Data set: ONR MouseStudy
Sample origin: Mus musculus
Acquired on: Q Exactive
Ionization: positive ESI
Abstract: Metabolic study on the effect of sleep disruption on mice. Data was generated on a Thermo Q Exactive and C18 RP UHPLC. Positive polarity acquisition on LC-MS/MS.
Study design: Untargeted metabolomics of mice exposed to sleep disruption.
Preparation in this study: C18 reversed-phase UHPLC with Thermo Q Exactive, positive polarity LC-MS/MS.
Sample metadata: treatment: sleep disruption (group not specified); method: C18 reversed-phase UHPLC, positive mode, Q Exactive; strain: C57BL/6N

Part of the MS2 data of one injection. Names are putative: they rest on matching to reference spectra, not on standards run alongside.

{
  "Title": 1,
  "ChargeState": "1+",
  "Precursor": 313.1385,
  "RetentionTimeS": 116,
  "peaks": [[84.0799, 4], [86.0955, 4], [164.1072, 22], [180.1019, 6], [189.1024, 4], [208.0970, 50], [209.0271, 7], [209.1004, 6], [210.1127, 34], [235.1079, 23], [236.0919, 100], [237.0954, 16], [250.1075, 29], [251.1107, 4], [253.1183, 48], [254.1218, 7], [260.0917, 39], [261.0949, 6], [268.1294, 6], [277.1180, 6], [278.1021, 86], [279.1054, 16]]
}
The ion is C14H21N2O6+. Class: Carboxylic acids and derivatives. Confidence 0.99.
Peak assignments: 278.1021: C14H16NO5+ loss of H2O + NH3 | 277.1180: C14H17N2O4+ loss of 2 H2O | 260.0917: C14H14NO4+ loss of 2 H2O + NH3 | 253.1183: C12H17N2O4+ loss of C2H4O2 | 250.1075: C13H16NO4+ loss of CH5NO2 | 236.0919: C12H14NO4+ loss of C2H7NO2 | 235.1079: C12H15N2O3+ loss of C2H6O3 | 210.1127: C11H16NO3+ | 208.0970: C11H14NO3+ | 189.1024: C11H13N2O+ | 180.1019: C10H14NO2+ | 164.1072: C10H14NO+ | 86.0955: C5H12N+ | 84.0799: C5H10N+

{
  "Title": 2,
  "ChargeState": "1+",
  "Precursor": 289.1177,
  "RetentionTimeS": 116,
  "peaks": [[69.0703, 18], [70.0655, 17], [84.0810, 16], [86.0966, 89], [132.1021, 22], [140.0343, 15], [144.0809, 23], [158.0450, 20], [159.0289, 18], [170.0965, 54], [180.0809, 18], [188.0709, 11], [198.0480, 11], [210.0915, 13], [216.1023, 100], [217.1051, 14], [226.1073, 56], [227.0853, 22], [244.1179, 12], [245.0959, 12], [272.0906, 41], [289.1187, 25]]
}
Ion C15H17N2O4+, likely [M+H]+ of C15H16N2O4; structure open. Confidence 0.95.
Possible structures for C15H16N2O4 [M+H]+ (probability): O=C(O)CCC1NC(C(=O)O)Cc2c1[nH]c1ccccc21, p=41% | O=C(O)CCC1(C(=O)O)NCCc2c1[nH]c1ccccc21, p=4% | none of these, p=55%
Peak assignments: 289.1187: C15H17N2O4+ precursor | 272.0906: C15H14NO4+ loss of NH3 | 216.1023: C13H14NO2+ loss of C2H3NO2 | 210.0915: C14H12NO+ loss of CH5NO3 | 188.0709: C11H10NO2+ | 180.0809: C13H10N+ | 170.0965: C12H12N+ | 158.0450: C6H8NO4+ | 144.0809: C10H10N+ | 140.0343: C6H6NO3+ | 86.0966: C5H12N+ | 84.0810: C5H10N+ | 70.0655: C4H8N+ | 69.0703: C5H9+

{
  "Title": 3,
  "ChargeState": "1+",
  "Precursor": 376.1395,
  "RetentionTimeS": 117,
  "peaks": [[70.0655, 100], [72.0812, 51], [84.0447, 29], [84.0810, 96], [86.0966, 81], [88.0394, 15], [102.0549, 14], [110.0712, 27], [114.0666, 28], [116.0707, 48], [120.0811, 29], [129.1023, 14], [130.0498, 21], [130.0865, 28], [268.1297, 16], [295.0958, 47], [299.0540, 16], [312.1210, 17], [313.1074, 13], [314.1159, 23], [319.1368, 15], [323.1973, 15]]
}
Precursor ion composition C19H22NO7+; no structure assigned.
Peak assignments: 314.1159: C18H18O5+• | 313.1074: C18H17O5+ loss of CH5NO2 | 312.1210: C15H20O7+• | 299.0540: C16H11O6+ loss of C3H11NO | 295.0958: C18H15O4+ loss of CH7NO3 | 130.0865: C6H12NO2+ | 130.0498: C5H8NO3+ | 120.0811: C8H10N+ | 116.0707: C5H10NO2+ | 102.0549: C4H8NO2+ | 88.0394: C3H6NO2+ | 86.0966: C5H12N+ | 84.0810: C5H10N+ | 84.0447: C4H6NO+ | 72.0812: C4H10N+ | 70.0655: C4H8N+

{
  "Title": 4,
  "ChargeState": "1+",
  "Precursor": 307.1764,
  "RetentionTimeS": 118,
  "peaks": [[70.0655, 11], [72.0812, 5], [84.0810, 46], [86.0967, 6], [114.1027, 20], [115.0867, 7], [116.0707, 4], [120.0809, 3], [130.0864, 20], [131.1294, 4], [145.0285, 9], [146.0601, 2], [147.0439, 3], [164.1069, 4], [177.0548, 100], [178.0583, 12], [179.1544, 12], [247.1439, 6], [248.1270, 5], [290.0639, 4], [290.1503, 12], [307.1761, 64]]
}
Feruloyl agmatine, COc1cc(C=CC(=O)NCCCCNC(=N)N)ccc1O or a close isomer (C15H22N4O3, [M+H]+). Class: Cinnamic acids and derivatives. Confidence 0.90.
Possible structures for C15H22N4O3 [M+H]+ (probability): Feruloyl agmatine, COc1cc(C=CC(=O)NCCCCNC(=N)N)ccc1O, p=44% | none of these, p=56%
Peak assignments: 307.1761: C15H23N4O3+ precursor | 290.1503: C15H20N3O3+ loss of NH3 | 247.1439: C14H19N2O2+ loss of CH4N2O | 179.1544: C11H19N2+ | 177.0548: C10H9O3+ | 145.0285: C9H5O2+ | 131.1294: C5H15N4+ | 130.0864: C6H12NO2+ | 115.0867: C5H11N2O+ | 114.1027: C5H12N3+ | 86.0967: C5H12N+ | 84.0810: C5H10N+ | 72.0812: C4H10N+ | 70.0655: C4H8N+

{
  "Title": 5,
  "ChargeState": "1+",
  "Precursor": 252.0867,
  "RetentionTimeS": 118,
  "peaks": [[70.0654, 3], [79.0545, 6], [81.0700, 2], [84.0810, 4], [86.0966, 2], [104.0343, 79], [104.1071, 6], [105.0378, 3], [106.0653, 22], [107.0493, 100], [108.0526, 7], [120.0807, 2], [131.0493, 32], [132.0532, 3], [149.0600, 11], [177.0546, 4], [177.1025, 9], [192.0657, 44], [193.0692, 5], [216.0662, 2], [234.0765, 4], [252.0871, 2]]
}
Ion C12H14NO5+, likely [M+H]+ of C12H13NO5; structure open. Confidence 0.98.
Possible structures for C12H13NO5 [M+H]+ (probability): O=C(O)CC(=O)NC(CC(=O)O)c1ccccc1 (in silico), p=21% | none of these, p=79%
Peak assignments: 252.0871: C12H14NO5+ precursor | 192.0657: C10H10NO3+ loss of C2H4O2 | 149.0600: C9H9O2+ | 131.0493: C9H7O+ | 107.0493: C7H7O+ | 106.0653: C7H8N+ | 104.0343: C3H6NO3+ | 84.0810: C5H10N+ | 79.0545: C6H7+

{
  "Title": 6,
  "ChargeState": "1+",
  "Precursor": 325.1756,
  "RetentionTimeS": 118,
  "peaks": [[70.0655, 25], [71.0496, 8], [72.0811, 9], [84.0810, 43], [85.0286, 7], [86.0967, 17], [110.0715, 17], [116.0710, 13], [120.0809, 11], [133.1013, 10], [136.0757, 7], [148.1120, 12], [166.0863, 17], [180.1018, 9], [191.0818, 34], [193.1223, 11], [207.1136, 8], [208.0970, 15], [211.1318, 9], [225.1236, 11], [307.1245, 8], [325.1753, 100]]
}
Tentative composition C16H25N2O5+. Confidence 0.55.
Peak assignments: 325.1753: C16H25N2O5+ precursor | 225.1236: C11H17N2O3+ | 211.1318: C12H19O3+ | 208.0970: C11H14NO3+ | 207.1136: C11H15N2O2+ | 193.1223: C12H17O2+ | 191.0818: C10H11N2O2+ | 180.1018: C10H14NO2+ | 166.0863: C9H12NO2+ | 148.1120: C10H14N+ | 136.0757: C8H10NO+ | 133.1013: C10H13+ | 120.0809: C8H10N+ | 116.0710: C5H10NO2+ | 86.0967: C5H12N+ | 85.0286: C4H5O2+ | 84.0810: C5H10N+ | 72.0811: C4H10N+ | 71.0496: C4H7O+ | 70.0655: C4H8N+

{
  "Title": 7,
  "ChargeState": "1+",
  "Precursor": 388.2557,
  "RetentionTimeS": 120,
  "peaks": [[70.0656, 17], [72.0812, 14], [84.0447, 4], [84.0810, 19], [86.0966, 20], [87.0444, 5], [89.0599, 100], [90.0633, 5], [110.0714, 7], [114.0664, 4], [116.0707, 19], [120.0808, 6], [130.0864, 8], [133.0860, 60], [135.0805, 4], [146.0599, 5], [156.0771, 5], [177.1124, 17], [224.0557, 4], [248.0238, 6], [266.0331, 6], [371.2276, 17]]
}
The ion is C16H38NO9+. Class: Organooxygen compounds. Confidence 0.99.
Peak assignments: 371.2276: C16H35O9+ loss of NH3 | 177.1124: C8H17O4+ | 133.0860: C6H13O3+ | 89.0599: C4H9O2+ | 87.0444: C4H7O2+

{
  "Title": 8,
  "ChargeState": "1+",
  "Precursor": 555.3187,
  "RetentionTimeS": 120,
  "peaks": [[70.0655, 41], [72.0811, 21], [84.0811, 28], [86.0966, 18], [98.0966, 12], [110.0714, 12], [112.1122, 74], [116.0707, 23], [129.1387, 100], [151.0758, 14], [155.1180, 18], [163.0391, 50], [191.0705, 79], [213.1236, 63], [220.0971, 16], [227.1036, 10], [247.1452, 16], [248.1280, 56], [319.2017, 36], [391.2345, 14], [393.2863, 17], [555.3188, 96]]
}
Ion C30H43N4O6+, likely [M+H]+ of C30H42N4O6; structure open. Confidence 0.94.
Peak assignments: 555.3188: C30H43N4O6+ precursor | 393.2863: C21H37N4O3+ | 391.2345: C20H31N4O4+ | 319.2017: C18H27N2O3+ | 248.1280: C14H18NO3+ | 247.1452: C14H19N2O2+ | 227.1036: C10H15N2O4+ | 220.0971: C12H14NO3+ | 213.1236: C10H17N2O3+ | 191.0705: C11H11O3+ | 163.0391: C9H7O3+ | 155.1180: C8H15N2O+ | 151.0758: C9H11O2+ | 129.1387: C7H17N2+ | 116.0707: C5H10NO2+ | 112.1122: C7H14N+ | 110.0714: C5H8N3+ | 98.0966: C6H12N+ | 86.0966: C5H12N+ | 84.0811: C5H10N+ | 72.0811: C4H10N+ | 70.0655: C4H8N+

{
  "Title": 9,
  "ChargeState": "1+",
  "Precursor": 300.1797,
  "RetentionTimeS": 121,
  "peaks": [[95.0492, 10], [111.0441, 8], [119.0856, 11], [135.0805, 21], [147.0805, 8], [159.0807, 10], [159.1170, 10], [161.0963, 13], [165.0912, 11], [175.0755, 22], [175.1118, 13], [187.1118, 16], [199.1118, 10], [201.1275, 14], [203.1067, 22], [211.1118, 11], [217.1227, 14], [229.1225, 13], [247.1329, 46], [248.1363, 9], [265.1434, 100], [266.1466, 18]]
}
Ion C15H26NO5+, likely [M+NH4]+ of C15H22O5; structure open. Confidence 0.99.
Peak assignments: 265.1434: C15H21O4+ loss of H2O + NH3 | 247.1329: C15H19O3+ loss of 2 H2O + NH3 | 229.1225: C15H17O2+ loss of H9NO3 | 217.1227: C14H17O2+ loss of CH9NO3 | 211.1118: C15H15O+ loss of H11NO4 | 203.1067: C13H15O2+ loss of C2H11NO3 | 201.1275: C14H17O+ loss of CH9NO4 | 199.1118: C14H15O+ | 187.1118: C13H15O+ | 175.1118: C12H15O+ | 165.0912: C10H13O2+ | 161.0963: C11H13O+ | 159.1170: C12H15+ | 159.0807: C11H11O+ | 147.0805: C10H11O+ | 135.0805: C9H11O+ | 119.0856: C9H11+ | 111.0441: C6H7O2+ | 95.0492: C6H7O+

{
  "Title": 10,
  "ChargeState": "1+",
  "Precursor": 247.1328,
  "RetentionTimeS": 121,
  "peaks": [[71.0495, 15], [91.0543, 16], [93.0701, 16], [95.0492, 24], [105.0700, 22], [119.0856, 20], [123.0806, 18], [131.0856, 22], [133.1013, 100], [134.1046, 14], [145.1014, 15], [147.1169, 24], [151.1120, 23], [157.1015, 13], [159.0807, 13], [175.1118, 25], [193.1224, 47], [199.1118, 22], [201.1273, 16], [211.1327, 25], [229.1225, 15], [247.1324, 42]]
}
The ion is C15H19O3+. Confidence 1.00.
Peak assignments: 247.1324: C15H19O3+ precursor | 229.1225: C15H17O2+ loss of H2O | 201.1273: C14H17O+ loss of CH2O2 | 199.1118: C14H15O+ loss of CH4O2 | 193.1224: C12H17O2+ loss of C3H2O | 175.1118: C12H15O+ loss of C3H4O2 | 159.0807: C11H11O+ loss of C4H8O2 | 157.1015: C12H13+ loss of C3H6O3 | 151.1120: C10H15O+ loss of C5H4O2 | 147.1169: C11H15+ | 145.1014: C11H13+ | 133.1013: C10H13+ | 131.0856: C10H11+ | 123.0806: C8H11O+ | 119.0856: C9H11+ | 105.0700: C8H9+ | 95.0492: C6H7O+ | 93.0701: C7H9+ | 91.0543: C7H7+ | 71.0495: C4H7O+

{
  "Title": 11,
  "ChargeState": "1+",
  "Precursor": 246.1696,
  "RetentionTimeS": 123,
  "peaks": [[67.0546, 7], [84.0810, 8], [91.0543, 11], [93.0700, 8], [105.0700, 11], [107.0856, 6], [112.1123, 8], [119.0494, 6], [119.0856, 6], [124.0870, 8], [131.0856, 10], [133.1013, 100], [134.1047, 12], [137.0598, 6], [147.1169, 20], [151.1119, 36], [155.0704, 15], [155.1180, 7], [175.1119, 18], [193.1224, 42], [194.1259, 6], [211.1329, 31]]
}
Ion C12H24NO4+, likely [M+NH4]+ of C12H20O4; structure open. Confidence 0.99.
Possible structures for C12H20O4 [M+NH4]+ (probability): 11-hydroxy-9,10-dihydrojasmonic acid, CC(O)CCCC1C(=O)CCC1CC(=O)O, p=19% | 12-hydroxy-9,10-dihydrojasmonic acid, O=C(O)CC1CCC(=O)C1CCCCCO, p=3% | none of these, p=78%
Peak assignments: 211.1329: C12H19O3+ loss of H2O + NH3 | 193.1224: C12H17O2+ loss of 2 H2O + NH3 | 175.1119: C12H15O+ loss of H9NO3 | 151.1119: C10H15O+ loss of C2H9NO3 | 147.1169: C11H15+ loss of CH9NO4 | 133.1013: C10H13+ | 131.0856: C10H11+ | 119.0856: C9H11+ | 119.0494: C8H7O+ | 107.0856: C8H11+ | 105.0700: C8H9+ | 93.0700: C7H9+ | 91.0543: C7H7+ | 67.0546: C5H7+

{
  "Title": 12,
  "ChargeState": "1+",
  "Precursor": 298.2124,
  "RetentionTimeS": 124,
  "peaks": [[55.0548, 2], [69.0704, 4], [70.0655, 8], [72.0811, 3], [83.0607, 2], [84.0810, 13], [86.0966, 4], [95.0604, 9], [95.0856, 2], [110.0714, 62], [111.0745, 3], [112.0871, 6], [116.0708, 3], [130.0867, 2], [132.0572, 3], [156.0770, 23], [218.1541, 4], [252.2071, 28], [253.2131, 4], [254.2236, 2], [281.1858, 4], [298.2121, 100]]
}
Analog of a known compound (CCCCCCCCC(=O)NC(Cc1c[nH]cn1)C(=O)O); mass difference +2.0157, +H2. 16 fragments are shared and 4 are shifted. Formula C15H27N3O3, [M+H]+. Reads as two more hydrogens (a reduced form). The link is tentative.
Peak assignments: 298.2121: C15H28N3O3+ precursor | 254.2236: C14H28N3O+ loss of CO2 | 252.2071: C14H26N3O+ loss of CH2O2 | 156.0770: C6H10N3O2+ | 116.0708: C5H10NO2+ | 112.0871: C5H10N3+ | 110.0714: C5H8N3+ | 95.0604: C5H7N2+ | 86.0966: C5H12N+ | 84.0810: C5H10N+ | 83.0607: C4H7N2+ | 72.0811: C4H10N+ | 70.0655: C4H8N+ | 55.0548: C4H7+

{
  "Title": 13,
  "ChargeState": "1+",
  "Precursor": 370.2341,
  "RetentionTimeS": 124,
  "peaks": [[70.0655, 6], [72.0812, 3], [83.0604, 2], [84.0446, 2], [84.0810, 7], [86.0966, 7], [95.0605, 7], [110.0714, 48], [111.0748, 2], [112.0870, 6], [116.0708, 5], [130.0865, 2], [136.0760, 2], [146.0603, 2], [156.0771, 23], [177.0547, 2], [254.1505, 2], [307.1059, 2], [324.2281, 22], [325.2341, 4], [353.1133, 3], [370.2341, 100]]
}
Tentative composition C18H32N3O5+. Confidence 0.84.
Peak assignments: 370.2341: C18H32N3O5+ precursor | 324.2281: C17H30N3O3+ loss of CH2O2 | 156.0771: C6H10N3O2+ | 136.0760: C8H10NO+ | 116.0708: C5H10NO2+ | 112.0870: C5H10N3+ | 110.0714: C5H8N3+ | 95.0605: C5H7N2+ | 86.0966: C5H12N+ | 84.0810: C5H10N+ | 83.0604: C4H7N2+ | 72.0812: C4H10N+ | 70.0655: C4H8N+

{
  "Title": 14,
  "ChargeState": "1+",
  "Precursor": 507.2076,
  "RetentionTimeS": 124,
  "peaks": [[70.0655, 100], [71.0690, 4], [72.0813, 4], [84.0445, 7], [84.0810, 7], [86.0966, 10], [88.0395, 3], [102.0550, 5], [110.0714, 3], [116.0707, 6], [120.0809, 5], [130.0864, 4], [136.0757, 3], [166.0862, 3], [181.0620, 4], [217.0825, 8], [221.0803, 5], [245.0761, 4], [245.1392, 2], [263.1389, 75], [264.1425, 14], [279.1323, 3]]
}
Ion C23H31N4O9+, likely [M+H]+ of C23H30N4O9; structure open. Class: Polypeptides. Confidence 0.99.
Possible structures for C23H30N4O9 [M+H]+ (probability): NC(CC(=O)O)C(=O)NC(CCC(=O)O)C(=O)N1CCCC1C(=O)NC(Cc1ccccc1)C(=O)O (in silico), p=19% | NC(CCC(=O)O)C(=O)NC(CC(=O)O)C(=O)N1CCCC1C(=O)NC(Cc1ccccc1)C(=O)O (in silico), p=3% | none of these, p=78%
Peak assignments: 263.1389: C14H19N2O3+ | 245.0761: C9H13N2O6+ | 221.0803: C12H13O4+ | 217.0825: C8H13N2O5+ | 120.0809: C8H10N+ | 116.0707: C5H10NO2+ | 102.0550: C4H8NO2+ | 86.0966: C5H12N+ | 84.0810: C5H10N+ | 84.0445: C4H6NO+ | 72.0813: C4H10N+ | 70.0655: C4H8N+

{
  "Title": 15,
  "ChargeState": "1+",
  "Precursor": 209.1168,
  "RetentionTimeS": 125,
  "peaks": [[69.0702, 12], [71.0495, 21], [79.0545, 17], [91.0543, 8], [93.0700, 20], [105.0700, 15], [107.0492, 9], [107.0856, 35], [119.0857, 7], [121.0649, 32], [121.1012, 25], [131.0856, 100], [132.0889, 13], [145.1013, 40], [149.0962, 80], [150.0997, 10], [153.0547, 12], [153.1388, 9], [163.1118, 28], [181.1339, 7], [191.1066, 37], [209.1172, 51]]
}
The ion is C12H17O3+. Confidence 1.00.
Peak assignments: 209.1172: C12H17O3+ precursor | 191.1066: C12H15O2+ loss of H2O | 163.1118: C11H15O+ loss of CH2O2 | 153.0547: C8H9O3+ loss of C4H8 | 149.0962: C10H13O+ loss of C2H4O2 | 145.1013: C11H13+ loss of CH2O2 + H2O | 131.0856: C10H11+ loss of C2H6O3 | 121.0649: C8H9O+ loss of C4H8O2 | 119.0857: C9H11+ loss of C3H6O3 | 107.0856: C8H11+ | 107.0492: C7H7O+ | 105.0700: C8H9+ | 93.0700: C7H9+ | 91.0543: C7H7+ | 79.0545: C6H7+ | 71.0495: C4H7O+ | 69.0702: C5H9+

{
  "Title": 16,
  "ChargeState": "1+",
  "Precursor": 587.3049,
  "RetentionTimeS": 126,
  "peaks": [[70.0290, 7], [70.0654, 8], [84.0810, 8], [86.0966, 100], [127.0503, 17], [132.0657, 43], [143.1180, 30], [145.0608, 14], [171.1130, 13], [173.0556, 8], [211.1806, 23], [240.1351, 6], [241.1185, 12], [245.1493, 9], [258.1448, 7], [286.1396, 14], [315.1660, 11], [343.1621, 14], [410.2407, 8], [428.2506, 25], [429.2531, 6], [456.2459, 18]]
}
Ion C25H43N6O10+, likely [M+H]+ of C25H42N6O10; structure open. Confidence 0.98.
Peak assignments: 456.2459: C20H34N5O7+ | 286.1396: C12H20N3O5+ | 258.1448: C11H20N3O4+ | 245.1493: C11H21N2O4+ | 240.1351: C11H18N3O3+ | 211.1806: C12H23N2O+ | 173.0556: C6H9N2O4+ | 171.1130: C8H15N2O2+ | 145.0608: C5H9N2O3+ | 143.1180: C7H15N2O+ | 132.0657: C5H10NO3+ | 127.0503: C5H7N2O2+ | 86.0966: C5H12N+ | 84.0810: C5H10N+ | 70.0654: C4H8N+ | 70.0290: C3H4NO+

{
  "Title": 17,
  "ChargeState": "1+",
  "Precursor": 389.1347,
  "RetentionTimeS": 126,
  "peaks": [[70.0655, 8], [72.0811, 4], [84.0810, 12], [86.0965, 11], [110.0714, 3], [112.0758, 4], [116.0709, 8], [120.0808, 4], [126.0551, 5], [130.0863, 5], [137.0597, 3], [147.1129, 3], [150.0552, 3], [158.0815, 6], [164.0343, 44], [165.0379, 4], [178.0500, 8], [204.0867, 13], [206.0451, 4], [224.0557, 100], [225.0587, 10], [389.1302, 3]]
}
Ion C19H21N2O7+, likely [M+H]+ of C19H20N2O7; structure open. Class: Carboxylic acids and derivatives. Confidence 0.92.
Peak assignments: 389.1302: C19H21N2O7+ precursor | 224.0557: C10H10NO5+ | 204.0867: C8H14NO5+ | 178.0500: C9H8NO3+ | 164.0343: C8H6NO3+ | 158.0815: C7H12NO3+ | 130.0863: C6H12NO2+ | 126.0551: C6H8NO2+ | 116.0709: C5H10NO2+ | 86.0965: C5H12N+ | 84.0810: C5H10N+ | 72.0811: C4H10N+ | 70.0655: C4H8N+

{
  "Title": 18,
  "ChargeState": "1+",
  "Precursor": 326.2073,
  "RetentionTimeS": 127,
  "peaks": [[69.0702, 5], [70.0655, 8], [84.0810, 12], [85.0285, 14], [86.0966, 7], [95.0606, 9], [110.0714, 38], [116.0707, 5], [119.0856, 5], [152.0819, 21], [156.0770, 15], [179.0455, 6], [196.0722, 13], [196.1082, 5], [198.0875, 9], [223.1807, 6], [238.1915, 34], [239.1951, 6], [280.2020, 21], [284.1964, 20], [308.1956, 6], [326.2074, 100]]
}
Ion C16H28N3O4+, likely [M+H]+ of C16H27N3O4; structure open. Class: Carboxylic acids and derivatives. Confidence 0.98.
Peak assignments: 326.2074: C16H28N3O4+ precursor | 308.1956: C16H26N3O3+ loss of H2O | 284.1964: C14H26N3O3+ loss of C2H2O | 280.2020: C15H26N3O2+ loss of CH2O2 | 238.1915: C13H24N3O+ loss of C3H4O3 | 223.1807: C13H23N2O+ | 198.0875: C8H12N3O3+ | 196.1082: C9H14N3O2+ | 196.0722: C8H10N3O3+ | 179.0455: C8H7N2O3+ | 156.0770: C6H10N3O2+ | 152.0819: C7H10N3O+ | 119.0856: C9H11+ | 116.0707: C5H10NO2+ | 110.0714: C5H8N3+ | 95.0606: C5H7N2+ | 86.0966: C5H12N+ | 85.0285: C4H5O2+ | 84.0810: C5H10N+ | 70.0655: C4H8N+ | 69.0702: C5H9+

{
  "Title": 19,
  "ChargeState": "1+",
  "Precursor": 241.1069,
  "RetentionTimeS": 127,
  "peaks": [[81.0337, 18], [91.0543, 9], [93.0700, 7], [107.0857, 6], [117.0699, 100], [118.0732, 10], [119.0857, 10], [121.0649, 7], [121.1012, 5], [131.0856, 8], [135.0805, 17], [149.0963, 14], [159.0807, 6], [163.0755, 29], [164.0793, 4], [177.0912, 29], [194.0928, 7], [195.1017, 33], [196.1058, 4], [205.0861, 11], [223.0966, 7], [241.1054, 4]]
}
Ion C12H17O5+, likely [M+H]+ of C12H16O5; structure open. Confidence 0.95.
Peak assignments: 241.1054: C12H17O5+ precursor | 223.0966: C12H15O4+ loss of H2O | 205.0861: C12H13O3+ loss of 2 H2O | 195.1017: C11H15O3+ loss of CH2O2 | 177.0912: C11H13O2+ loss of CH2O2 + H2O | 163.0755: C10H11O2+ loss of C2H6O3 | 159.0807: C11H11O+ loss of CH6O4 | 149.0963: C10H13O+ loss of C2H4O4 | 135.0805: C9H11O+ | 131.0856: C10H11+ | 121.0649: C8H9O+ | 119.0857: C9H11+ | 117.0699: C9H9+ | 107.0857: C8H11+ | 93.0700: C7H9+ | 91.0543: C7H7+ | 81.0337: C5H5O+

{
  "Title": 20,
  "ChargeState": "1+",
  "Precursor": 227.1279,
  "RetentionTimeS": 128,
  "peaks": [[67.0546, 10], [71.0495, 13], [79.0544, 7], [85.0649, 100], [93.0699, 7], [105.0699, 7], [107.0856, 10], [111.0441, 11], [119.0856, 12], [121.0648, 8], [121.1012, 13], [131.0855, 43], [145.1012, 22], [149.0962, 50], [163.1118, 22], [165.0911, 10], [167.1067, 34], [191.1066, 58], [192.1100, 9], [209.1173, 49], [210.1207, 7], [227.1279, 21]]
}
[M+H]+ of C12H18O4. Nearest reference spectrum 12-hydroxyjasmonic acid, O=C(O)CC1CCC(=O)C1CC=CCCO; the fit is partial, so an isomer is as likely.
Peak assignments: 227.1279: C12H19O4+ precursor | 209.1173: C12H17O3+ loss of H2O | 191.1066: C12H15O2+ loss of 2 H2O | 167.1067: C10H15O2+ loss of C2H4O2 | 165.0911: C10H13O2+ loss of C2H6O2 | 163.1118: C11H15O+ loss of CH2O2 + H2O | 149.0962: C10H13O+ loss of C2H6O3 | 145.1012: C11H13+ loss of CH6O4 | 131.0855: C10H11+ loss of C2H8O4 | 119.0856: C9H11+ | 111.0441: C6H7O2+ | 105.0699: C8H9+ | 93.0699: C7H9+ | 85.0649: C5H9O+ | 79.0544: C6H7+ | 71.0495: C4H7O+ | 67.0546: C5H7+

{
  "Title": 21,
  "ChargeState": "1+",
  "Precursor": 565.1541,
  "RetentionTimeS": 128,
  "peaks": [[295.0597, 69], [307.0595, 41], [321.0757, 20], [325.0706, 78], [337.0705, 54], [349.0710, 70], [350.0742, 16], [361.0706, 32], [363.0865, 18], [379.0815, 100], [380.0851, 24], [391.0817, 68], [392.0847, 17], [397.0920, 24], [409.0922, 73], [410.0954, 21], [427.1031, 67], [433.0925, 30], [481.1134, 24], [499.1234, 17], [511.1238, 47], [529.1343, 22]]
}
[M+H]+, C26H28O14, O=c1cc(-c2ccc(O)cc2)oc2c(C3OC(CO)C(O)C(O)C3O)c(O)c(C3OCC(O)C(O)C3O)c(O)c12, Isoschaftoside [level 2]. (Phenylpropanoids and polyketides / Flavonoids).
Peak assignments: 529.1343: C26H25O12+ loss of 2 H2O | 511.1238: C26H23O11+ loss of 3 H2O | 499.1234: C25H23O11+ loss of CH6O3 | 481.1134: C25H21O10+ loss of CH8O4 | 433.0925: C24H17O8+ | 427.1031: C22H19O9+ | 397.0920: C21H17O8+ | 337.0705: C19H13O6+ | 325.0706: C18H13O6+ | 307.0595: C18H11O5+ | 295.0597: C17H11O5+

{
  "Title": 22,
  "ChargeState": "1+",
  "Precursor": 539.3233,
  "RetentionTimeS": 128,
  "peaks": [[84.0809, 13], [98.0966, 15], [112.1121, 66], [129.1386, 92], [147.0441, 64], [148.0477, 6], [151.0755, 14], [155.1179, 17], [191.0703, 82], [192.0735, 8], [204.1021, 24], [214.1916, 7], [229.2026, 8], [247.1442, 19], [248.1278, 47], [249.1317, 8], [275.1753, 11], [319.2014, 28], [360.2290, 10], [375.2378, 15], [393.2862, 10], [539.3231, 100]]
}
Ion C30H43N4O5+, likely [M+H]+ of C30H42N4O5; structure open. Confidence 0.98.
Possible structures for C30H42N4O5 [M+H]+ (probability): COc1ccc(C=CC(=O)N2CCCCNCCCNC(c3ccc(O)cc3)CC(=O)NCCC2)cc1OC (in silico), p=13% | none of these, p=87%
Peak assignments: 539.3231: C30H43N4O5+ precursor | 393.2862: C21H37N4O3+ | 375.2378: C20H31N4O3+ | 360.2290: C20H30N3O3+ | 319.2014: C18H27N2O3+ | 275.1753: C16H23N2O2+ | 248.1278: C14H18NO3+ | 247.1442: C14H19N2O2+ | 229.2026: C11H25N4O+ | 214.1916: C11H24N3O+ | 204.1021: C12H14NO2+ | 191.0703: C11H11O3+ | 155.1179: C8H15N2O+ | 151.0755: C9H11O2+ | 147.0441: C9H7O2+ | 129.1386: C7H17N2+ | 112.1121: C7H14N+ | 98.0966: C6H12N+ | 84.0809: C5H10N+

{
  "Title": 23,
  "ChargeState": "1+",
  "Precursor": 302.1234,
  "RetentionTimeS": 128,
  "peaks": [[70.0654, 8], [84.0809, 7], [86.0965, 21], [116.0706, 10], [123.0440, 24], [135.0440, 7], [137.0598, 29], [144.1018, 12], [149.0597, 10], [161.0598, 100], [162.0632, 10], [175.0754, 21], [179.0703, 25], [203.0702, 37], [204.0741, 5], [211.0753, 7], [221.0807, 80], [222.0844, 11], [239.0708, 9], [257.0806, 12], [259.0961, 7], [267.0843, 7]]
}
The ion is C13H20NO7+. Confidence 0.99.
Peak assignments: 221.0807: C12H13O4+ loss of CH7NO3 | 203.0702: C12H11O3+ loss of CH9NO4 | 179.0703: C10H11O3+ | 175.0754: C11H11O2+ | 161.0598: C10H9O2+ | 149.0597: C9H9O2+ | 137.0598: C8H9O2+ | 135.0440: C8H7O2+ | 123.0440: C7H7O2+

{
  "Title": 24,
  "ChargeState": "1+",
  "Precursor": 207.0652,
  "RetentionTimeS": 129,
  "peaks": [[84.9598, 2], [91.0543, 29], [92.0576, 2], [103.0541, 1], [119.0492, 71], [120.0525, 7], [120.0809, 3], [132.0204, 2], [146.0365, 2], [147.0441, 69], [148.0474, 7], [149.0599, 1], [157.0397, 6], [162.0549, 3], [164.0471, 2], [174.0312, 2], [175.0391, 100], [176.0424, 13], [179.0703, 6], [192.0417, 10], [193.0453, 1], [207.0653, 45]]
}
The ion is C11H11O4+. Class: Cinnamic acids and derivatives. Confidence 1.00.
Peak assignments: 207.0653: C11H11O4+ precursor | 192.0417: C10H8O4+• | 179.0703: C10H11O3+ loss of CO | 175.0391: C10H7O3+ loss of CH4O | 147.0441: C9H7O2+ loss of C2H4O2 | 119.0492: C8H7O+ loss of C3H4O3 | 91.0543: C7H7+

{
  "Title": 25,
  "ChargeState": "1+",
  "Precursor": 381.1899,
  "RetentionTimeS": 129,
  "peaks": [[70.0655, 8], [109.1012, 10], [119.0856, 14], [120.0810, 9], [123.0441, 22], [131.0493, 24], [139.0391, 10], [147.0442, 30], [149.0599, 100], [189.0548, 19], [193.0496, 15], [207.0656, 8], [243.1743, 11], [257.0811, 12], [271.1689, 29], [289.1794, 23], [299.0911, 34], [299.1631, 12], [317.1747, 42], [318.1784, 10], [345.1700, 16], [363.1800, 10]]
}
Ion C20H29O7+, likely [M+H]+ of C20H28O7; structure open. Confidence 0.97.
Peak assignments: 363.1800: C20H27O6+ loss of H2O | 345.1700: C20H25O5+ loss of 2 H2O | 317.1747: C19H25O4+ loss of CH2O2 + H2O | 299.1631: C19H23O3+ loss of CH6O4 | 289.1794: C18H25O3+ loss of C2H4O4 | 271.1689: C18H23O2+ | 243.1743: C17H23O+ | 207.0656: C11H11O4+ | 193.0496: C10H9O4+ | 189.0548: C11H9O3+ | 149.0599: C9H9O2+ | 147.0442: C9H7O2+ | 139.0391: C7H7O3+ | 131.0493: C9H7O+ | 123.0441: C7H7O2+ | 119.0856: C9H11+ | 109.1012: C8H13+
